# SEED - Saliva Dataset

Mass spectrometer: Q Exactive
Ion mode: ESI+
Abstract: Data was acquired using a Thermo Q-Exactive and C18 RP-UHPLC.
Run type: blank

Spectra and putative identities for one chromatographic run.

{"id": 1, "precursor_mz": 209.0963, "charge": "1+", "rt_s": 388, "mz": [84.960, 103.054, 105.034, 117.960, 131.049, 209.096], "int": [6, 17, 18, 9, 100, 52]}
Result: Fragment formulas: 131.049 C9H7O+, 105.034 C7H5O+, 103.054 C8H7+. [M+H]+ of C15H12O: Chalcone, O=C(C=Cc1ccccc1)c1ccccc1. Likely class: Linear 1,3-diarylpropanoids. Confidence 0.98.
Candidates for C15H12O [M+H]+, with the chance of each: Chalcone, O=C(C=Cc1ccccc1)c1ccccc1 98% | not listed 2%

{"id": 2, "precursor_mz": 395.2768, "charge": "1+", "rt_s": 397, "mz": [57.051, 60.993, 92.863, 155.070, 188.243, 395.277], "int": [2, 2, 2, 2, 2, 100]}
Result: Unassigned.

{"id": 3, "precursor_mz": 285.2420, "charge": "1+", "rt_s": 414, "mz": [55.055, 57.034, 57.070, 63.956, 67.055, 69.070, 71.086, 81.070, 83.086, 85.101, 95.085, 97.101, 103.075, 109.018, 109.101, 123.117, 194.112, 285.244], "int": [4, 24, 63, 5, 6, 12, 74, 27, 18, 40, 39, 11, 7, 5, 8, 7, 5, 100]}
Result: Peaks explained: 95.085 C7H11+, 85.101 C6H13+, 81.070 C6H9+, 71.086 C5H11+, 57.070 C4H9+, 57.034 C3H5O+. C17H34O4, seen as [M+H-H2O]+: MG 14:0. The spectrum gives chain length, not branching or attachment site. (monoacylglycerol)

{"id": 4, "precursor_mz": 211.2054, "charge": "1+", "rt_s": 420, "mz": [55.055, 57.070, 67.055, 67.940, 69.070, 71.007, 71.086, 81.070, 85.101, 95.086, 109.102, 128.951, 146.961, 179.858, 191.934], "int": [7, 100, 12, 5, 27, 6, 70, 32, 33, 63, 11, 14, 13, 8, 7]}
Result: Main product ions: 95.086 C7H11+, 71.086 C5H11+, 57.070 C4H9+. The ion is C14H27O+. Likely class: Fatty Acyls. Confidence 1.00.

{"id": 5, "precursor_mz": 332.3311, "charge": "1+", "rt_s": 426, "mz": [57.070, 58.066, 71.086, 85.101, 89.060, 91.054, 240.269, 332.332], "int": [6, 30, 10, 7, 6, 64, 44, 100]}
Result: Main product ions: 240.269 C16H34N+, 91.054 C7H7+, 71.086 C5H11+, 58.066 C3H8N+. The ion is C23H42N+. Likely class: Benzene and substituted derivatives. Confidence 1.00.

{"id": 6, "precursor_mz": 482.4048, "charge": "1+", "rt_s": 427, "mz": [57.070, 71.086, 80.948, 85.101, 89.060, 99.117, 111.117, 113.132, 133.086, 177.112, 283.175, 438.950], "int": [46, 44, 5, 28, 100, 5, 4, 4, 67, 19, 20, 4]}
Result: Assigned ions: 283.175 C12H27O7+, 85.101 C6H13+, 71.086 C5H11+, 57.070 C4H9+. Likely formula C25H52O7 ([M+NH4]+, ion C25H56NO7+). Likely class: Organooxygen compounds. Confidence 0.98.
Candidates for C25H52O7 [M+NH4]+, with the chance of each: CCCCCCCCCCCCCOCCOCCOCCOCCOCCOCCO 30% | CC(C)CCCCCCCCCCOCCOCCOCCOCCOCCOCCO 11% | not listed 59%

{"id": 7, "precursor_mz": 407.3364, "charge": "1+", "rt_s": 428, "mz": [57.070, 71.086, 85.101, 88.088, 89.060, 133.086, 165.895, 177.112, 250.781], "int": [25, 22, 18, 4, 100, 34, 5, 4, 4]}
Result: Assigned ions: 85.101 C6H13+, 71.086 C5H11+, 57.070 C4H9+. C22H46O6, [M+H]+: Laureth-5 or an isomer (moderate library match). CCCCCCCCCCCCOCCOCCOCCOCCOCCO Chain, branch and double-bond positions are not determined. Class: Organic oxygen compounds / Organooxygen compounds.

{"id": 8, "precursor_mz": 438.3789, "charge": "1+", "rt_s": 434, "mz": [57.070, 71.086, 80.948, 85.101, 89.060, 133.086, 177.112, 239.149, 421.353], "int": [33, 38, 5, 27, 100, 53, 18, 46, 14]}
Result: Main product ions: 239.149 C10H23O6+, 71.086 C5H11+. Likely formula C23H48O6 ([M+NH4]+, ion C23H52NO6+). Likely class: Organooxygen compounds. Confidence 0.98.
Candidates for C23H48O6 [M+NH4]+, with the chance of each: 2-[2-[2-[2-(2-tridecoxyethoxy)ethoxy]ethoxy]ethoxy]ethanol, CCCCCCCCCCCCCOCCOCCOCCOCCOCCO 30% | not listed 70%

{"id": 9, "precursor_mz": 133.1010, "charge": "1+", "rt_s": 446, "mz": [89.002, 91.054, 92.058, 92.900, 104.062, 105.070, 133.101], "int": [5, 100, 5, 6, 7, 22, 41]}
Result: Peaks explained: 105.070 C8H9+, 91.054 C7H7+. The ion is C10H13+. Possibly formed in the source. Confidence 0.99.

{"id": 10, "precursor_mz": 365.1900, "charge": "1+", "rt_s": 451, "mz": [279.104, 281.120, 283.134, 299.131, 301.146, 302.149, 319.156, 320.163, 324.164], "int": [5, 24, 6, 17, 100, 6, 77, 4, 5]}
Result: Not annotated.

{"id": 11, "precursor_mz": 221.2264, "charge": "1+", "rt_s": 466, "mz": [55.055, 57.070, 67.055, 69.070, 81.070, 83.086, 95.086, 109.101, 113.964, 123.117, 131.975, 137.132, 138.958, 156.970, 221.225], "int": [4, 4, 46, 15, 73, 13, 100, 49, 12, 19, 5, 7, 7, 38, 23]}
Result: Peaks explained: 109.101 C8H13+, 95.086 C7H11+, 81.070 C6H9+, 67.055 C5H7+. The ion is C16H29+. Confidence 1.00.

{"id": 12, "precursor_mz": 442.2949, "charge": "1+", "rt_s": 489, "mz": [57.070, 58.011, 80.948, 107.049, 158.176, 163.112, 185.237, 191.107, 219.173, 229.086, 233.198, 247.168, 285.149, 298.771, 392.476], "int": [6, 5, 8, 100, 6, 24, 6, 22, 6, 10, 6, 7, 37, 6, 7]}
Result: Peaks explained: 285.149 C18H21O3+, 229.086 C14H13O3+, 191.107 C12H15O2+, 163.112 C11H15O+, 107.049 C7H7O+, 57.070 C4H9+. Likely formula C27H36O4 ([M+NH4]+, ion C27H40NO4+). Likely class: Benzene and substituted derivatives. Confidence 0.94.

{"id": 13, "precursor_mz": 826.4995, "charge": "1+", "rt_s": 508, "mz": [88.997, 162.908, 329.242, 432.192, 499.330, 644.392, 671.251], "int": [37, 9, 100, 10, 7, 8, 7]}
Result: No annotation.

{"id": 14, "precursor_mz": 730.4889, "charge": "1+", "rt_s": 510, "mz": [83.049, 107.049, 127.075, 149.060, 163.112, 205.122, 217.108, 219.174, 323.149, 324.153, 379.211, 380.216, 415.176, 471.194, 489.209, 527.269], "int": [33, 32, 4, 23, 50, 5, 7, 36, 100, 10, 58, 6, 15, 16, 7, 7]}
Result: Fragment formulas: 379.211 C21H31O6+, 323.149 C17H23O6+, 219.174 C15H23O+, 163.112 C11H15O+, 107.049 C7H7O+, 83.049 C5H7O+. Likely formula C42H64O9 ([M+NH4]+, ion C42H68NO9+). Likely class: Benzene and substituted derivatives. Confidence 0.90.
Candidates for C42H64O9 [M+NH4]+, with the chance of each: CCC(=O)OCC(CO)(COC(=O)CCc1cc(C(C)(C)C)c(O)c(C(C)(C)C)c1)COC(=O)CCc1cc(C(C)(C)C)c(O)c(C(C)(C)C)c1 (in silico) 12% | CC(C)(C)c1cc(CCC(=O)OCC(CO)(COCC2CO2)COC(=O)CCc2cc(C(C)(C)C)c(O)c(C(C)(C)C)c2)cc(C(C)(C)C)c1O (in silico) 8% | not listed 80%

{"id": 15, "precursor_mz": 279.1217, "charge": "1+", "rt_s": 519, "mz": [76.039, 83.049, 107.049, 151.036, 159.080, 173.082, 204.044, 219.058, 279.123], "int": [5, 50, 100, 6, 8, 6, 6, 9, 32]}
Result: Peaks explained: 173.082 C8H13O4+, 159.080 C11H11O+, 107.049 C7H7O+, 83.049 C5H7O+. The ion is C15H19O5+. Confidence 0.95.

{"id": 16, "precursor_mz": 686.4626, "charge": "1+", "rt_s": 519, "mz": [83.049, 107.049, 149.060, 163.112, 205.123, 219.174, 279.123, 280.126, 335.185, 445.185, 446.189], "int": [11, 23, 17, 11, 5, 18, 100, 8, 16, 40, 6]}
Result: Likely formula C40H60O8 ([M+NH4]+, ion C40H64NO8+). Likely class: Benzene and substituted derivatives. Confidence 0.96.
Candidates for C40H60O8 [M+NH4]+, with the chance of each: CC(C)(C)c1cc(CCC(=O)OCC2(COC(=O)CCc3cc(C(C)(C)C)c(O)c(C(C)(C)C)c3)COCOC2)cc(C(C)(C)C)c1O (in silico) 19% | CC(COC=O)(COC(=O)CCc1cc(C(C)(C)C)c(O)c(C(C)(C)C)c1)COC(=O)CCc1cc(C(C)(C)C)c(O)c(C(C)(C)C)c1 5% | not listed 76%

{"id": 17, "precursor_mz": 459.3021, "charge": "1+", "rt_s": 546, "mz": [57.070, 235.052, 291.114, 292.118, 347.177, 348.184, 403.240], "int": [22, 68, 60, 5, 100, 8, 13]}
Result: Fragment formulas: 403.240 C24H36O3P+, 347.177 C20H28O3P+, 291.114 C16H20O3P+, 235.052 C12H12O3P+, 57.070 C4H9+. Likely formula C28H43O3P ([M+H]+, ion C28H44O3P+). Likely class: Benzene and substituted derivatives. Confidence 0.90.
Candidates for C28H43O3P [M+H]+, with the chance of each: bis(2,4-ditert-butylphenyl) hydrogen phosphite, CC(C)(C)c1ccc(OP(O)Oc2ccc(C(C)(C)C)cc2C(C)(C)C)c(C(C)(C)C)c1 49% | bis(3,5-ditert-butylphenyl) hydrogen phosphite, CC(C)(C)c1cc(OP(O)Oc2cc(C(C)(C)C)cc(C(C)(C)C)c2)cc(C(C)(C)C)c1 3% | bis(3,4-ditert-butylphenyl) hydrogen phosphite, CC(C)(C)c1ccc(OP(O)Oc2ccc(C(C)(C)C)c(C(C)(C)C)c2)cc1C(C)(C)C 3% | not listed 45%

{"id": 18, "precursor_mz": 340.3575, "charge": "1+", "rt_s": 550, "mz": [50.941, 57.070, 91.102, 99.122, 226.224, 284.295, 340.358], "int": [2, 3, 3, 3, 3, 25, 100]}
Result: Fragment formulas: 284.295 C18H38NO+, 57.070 C4H9+. The ion is C22H46NO+. Confidence 0.98.

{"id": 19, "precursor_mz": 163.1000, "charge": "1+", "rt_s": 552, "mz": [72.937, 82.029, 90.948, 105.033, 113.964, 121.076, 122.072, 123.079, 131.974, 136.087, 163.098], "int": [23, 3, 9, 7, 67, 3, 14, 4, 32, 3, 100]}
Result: Unknown.

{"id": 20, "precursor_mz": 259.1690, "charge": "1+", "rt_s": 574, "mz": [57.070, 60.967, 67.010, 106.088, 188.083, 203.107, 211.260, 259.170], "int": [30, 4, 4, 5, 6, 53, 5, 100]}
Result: Main product ions: 203.107 C13H15O2+, 57.070 C4H9+. The ion is C17H23O2+. Confidence 0.99.
